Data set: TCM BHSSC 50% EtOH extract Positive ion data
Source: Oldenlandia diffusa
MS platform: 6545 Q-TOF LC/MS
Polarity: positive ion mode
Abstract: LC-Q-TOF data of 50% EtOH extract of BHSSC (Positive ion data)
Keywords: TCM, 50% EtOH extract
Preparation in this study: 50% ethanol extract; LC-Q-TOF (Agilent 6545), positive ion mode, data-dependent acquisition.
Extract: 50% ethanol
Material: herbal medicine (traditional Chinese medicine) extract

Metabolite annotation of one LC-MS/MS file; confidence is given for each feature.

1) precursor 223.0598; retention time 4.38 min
104.0258 17 C7H4O+•
105.0335 79 C7H5O+
105.0701 7
106.0402 64 C7H6O+•
107.0492 48 C7H7O+
108.0203 12 C6H4O2+•
116.0254 12
117.0343 9
123.0434 41 C7H7O2+
132.0193 20
133.0273 67 C8H5O2+
134.0358 100 C8H6O2+•
137.0220 9 C7H5O3+
150.0305 19 C8H6O3+•
151.0393 7
152.0458 8
161.0221 25 C9H5O3+
162.0308 96 C9H6O3+•
165.0183 10
178.0251 23 C9H6O4+•
179.0322 25 C9H7O4+
207.0273 26 C10H7O5+
Interpretation: Putatively Isofraxidin (C11H10O5, [M+H]+): COc1cc2ccc(=O)oc2c(OC)c1O A positional isomer or stereoisomer could give the same spectrum. Class: Phenylpropanoids and polyketides / Coumarins and derivatives.

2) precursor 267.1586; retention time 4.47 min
103.0529 9 C8H7+
104.1058 31
105.0696 100 C8H9+
105.1092 19
107.0462 10
107.0851 21 C8H11+
108.0565 10 C7H8O+•
109.0636 28 C7H9O+
111.0817 9
115.0527 11 C9H7+
119.0844 53 C9H11+
121.0615 10
121.0827 10
122.0579 11
129.0711 19
131.0852 25 C10H11+
133.0995 29
141.0699 14 C11H9+
147.0234 13
156.0924 13 C12H12+•
161.0949 9 C11H13O+
173.0962 14 C12H13O+
Interpretation: Composition C15H23O4+; not identified further. Estimated probability 1.00.

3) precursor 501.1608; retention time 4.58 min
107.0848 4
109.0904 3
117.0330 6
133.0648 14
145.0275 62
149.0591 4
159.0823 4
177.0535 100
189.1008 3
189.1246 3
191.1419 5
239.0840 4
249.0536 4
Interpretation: Unassigned.

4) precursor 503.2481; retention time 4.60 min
105.0680 5
107.0849 16 C8H11+
109.0645 11 C7H9O+
109.1012 6 C8H13+
121.0998 8
131.0839 3
133.1007 100
135.0796 17 C9H11O+
137.0580 3
137.0955 70 C9H13O+
149.1316 21 C11H17+
160.0736 3
173.1326 6
177.0526 4
177.1261 4
191.1419 11 C13H19O+
209.1517 5 C13H21O2+
251.1092 6
293.1252 3
371.1673 3
Interpretation: Ion C24H39O11+, likely [M+H]+ of C24H38O11; structure open. Likely class: Fatty Acyls. Estimated probability 0.95.
Possible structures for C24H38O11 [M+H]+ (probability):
- Eriojaposide A, CC1=CC(=O)CC(C)(C)C1C=CC(C)OC1OC(COC2OCC(O)C(O)C2O)C(O)C(O)C1O 27%
- CC1=CC(=O)CC(C)(C)C1C=CC(C)OC1OC(COC2OC(CO)C(O)C2O)C(O)C(O)C1O 10%
- 3-Oxo-alpha-ionol 9-[apiosyl-(1->6)-glucoside], CC1=CC(=O)CC(C)(C)C1C=CC(C)OC1OC(COC2OCC(O)(CO)C2O)C(O)C(O)C1O 8%
- none of these 55%

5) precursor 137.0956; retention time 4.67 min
102.0475 3
102.9693 6
103.0526 27
105.0695 5 C8H9+
107.0493 100 C7H7O+
120.0365 6
121.0648 19 C8H9O+
122.0728 12 C8H10O+•
Interpretation: Ion C9H13O+, likely [M+H]+ of C9H12O; structure open. Estimated probability 0.94.
Possible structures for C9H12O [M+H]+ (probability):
- 2,3,6-Trimethylphenol, Cc1ccc(C)c(O)c1C 10%
- Mesitol, Cc1cc(C)c(O)c(C)c1 10%
- 3,4,5-trimethylphenol, Cc1cc(O)cc(C)c1C 5%
- 2,4-Dimethylanisole, COc1ccc(C)cc1C 4%
- 2,3,5-trimethylphenol, Cc1cc(C)c(C)c(O)c1 3%
- none of these 68%

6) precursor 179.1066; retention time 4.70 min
103.0530 48 C8H7+
104.0592 7
105.0305 4
105.0695 100 C8H9+
107.0597 4
107.0821 4
115.0524 26
116.0625 18
117.0343 4
117.0693 63 C9H9+
118.0411 5
118.0772 19 C9H10+•
119.0461 7
119.0841 12 C9H11+
123.0436 4
128.0603 5
131.0464 17
133.1010 13
161.0988 5
Interpretation: Ion C11H15O2+, likely [M+H]+ of C11H14O2; structure open. Estimated probability 0.97.

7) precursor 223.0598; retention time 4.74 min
104.0236 17
105.0331 100 C7H5O+
106.0404 72 C7H6O+•
107.0492 21 C7H7O+
108.0180 13
116.0253 11
117.0329 9
118.0399 19 C8H6O+•
119.0490 12
120.0180 22
123.0436 41 C7H7O2+
130.0783 10
132.0190 19
133.0285 89 C8H5O2+
134.0357 94 C8H6O2+•
135.0427 37 C8H7O2+
137.0226 10 C7H5O3+
161.0236 17
162.0308 61 C9H6O3+•
178.0251 27 C9H6O4+•
179.0323 20 C9H7O4+
207.0289 29
Interpretation: Isofraxidin, C11H10O5, [M+H]+, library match (level 2). SMILES COc1cc2ccc(=O)oc2c(OC)c1O Could also be Fraxidin (COc1cc2ccc(=O)oc2c(O)c1OC). (Phenylpropanoids and polyketides / Coumarins and derivatives)

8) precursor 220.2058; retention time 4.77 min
105.0695 15 C8H9+
106.0640 25 C7H8N+
107.0851 11 C8H11+
110.0963 100 C7H12N+
116.0641 8
117.0673 6
119.0850 31 C9H11+
120.0781 21
122.0944 26
124.1120 34 C8H14N+
132.0774 10
134.0951 61 C9H12N+
135.1043 31 C9H13N+•
136.1124 22
138.1258 50
145.0641 9
147.1140 7
152.0158 10
152.1403 19
175.0348 6
180.1714 9
Interpretation: Composition C15H26N+; not identified further. Estimated probability 0.91.

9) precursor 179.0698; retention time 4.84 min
107.0491 98 C7H7O+
115.0529 10 C9H7+
117.0329 9 C8H5O+
117.0685 5 C9H9+
118.0408 100 C8H6O+•
119.0479 20 C8H7O+
122.0334 4
122.0868 5
123.0429 4
135.0459 6
136.0518 7
146.0359 5
Interpretation: Ion C10H11O3+, likely [M+H]+ of C10H10O3; structure open. Estimated probability 0.95.
Possible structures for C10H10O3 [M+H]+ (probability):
- Coniferyl aldehyde, COc1cc(C=CC=O)ccc1O 13%
- none of these 87%

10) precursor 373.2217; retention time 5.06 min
105.0316 9
105.0697 15 C8H9+
107.0851 22 C8H11+
109.0641 19 C7H9O+
109.1012 100 C8H13+
111.0799 17 C7H11O+
119.0470 7
119.0840 7 C9H11+
121.0996 31
123.0813 17
123.1164 26 C9H15+
130.0643 6
133.1021 16
135.1167 44 C10H15+
137.0948 56 C9H13O+
151.0392 6 C8H7O3+
175.1449 8
180.0878 7
187.0388 7 C11H7O3+
207.0999 7
208.1111 8
213.1288 9
Interpretation: Ion C19H33O7+, likely [M+H]+ of C19H32O7; structure open. Estimated probability 0.92.

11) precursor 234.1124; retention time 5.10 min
103.0536 13 C8H7+
105.0694 22 C8H9+
110.0964 14 C7H12N+
115.0392 4
117.0556 15
117.0699 5 C9H9+
119.0844 11 C9H11+
122.0955 6 C8H12N+
124.1129 10
128.0716 4
130.0643 100 C9H8N+
132.0798 28 C9H10N+
133.0519 10
136.1089 4
145.0516 4
148.0749 66 C9H10NO+
148.1107 4 C10H14N+
152.1413 6
160.0767 7
173.0836 5
188.1043 6
194.1890 6
Interpretation: Ion C13H16NO3+, likely [M+H]+ of C13H15NO3; structure open. Estimated probability 0.88.

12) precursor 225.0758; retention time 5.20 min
101.0390 45 C8H5+
103.0383 15 C4H7O3+
103.0525 31
105.0340 36
105.0697 36 C8H9+
106.0400 11
107.0132 13
107.0494 42 C7H7O+
109.0264 38
109.0651 39 C7H9O+
118.0407 45 C8H6O+•
119.0490 100 C8H7O+
121.0621 12
123.0460 25
129.0329 53 C9H5O+
131.0504 9
134.0361 8
145.0638 9 C10H9O+
146.0359 7
147.0435 96 C9H7O2+
152.0627 7
155.0841 13
Interpretation: Ion C11H13O5+, likely [M+H]+ of C11H12O5; structure open. Estimated probability 0.95.
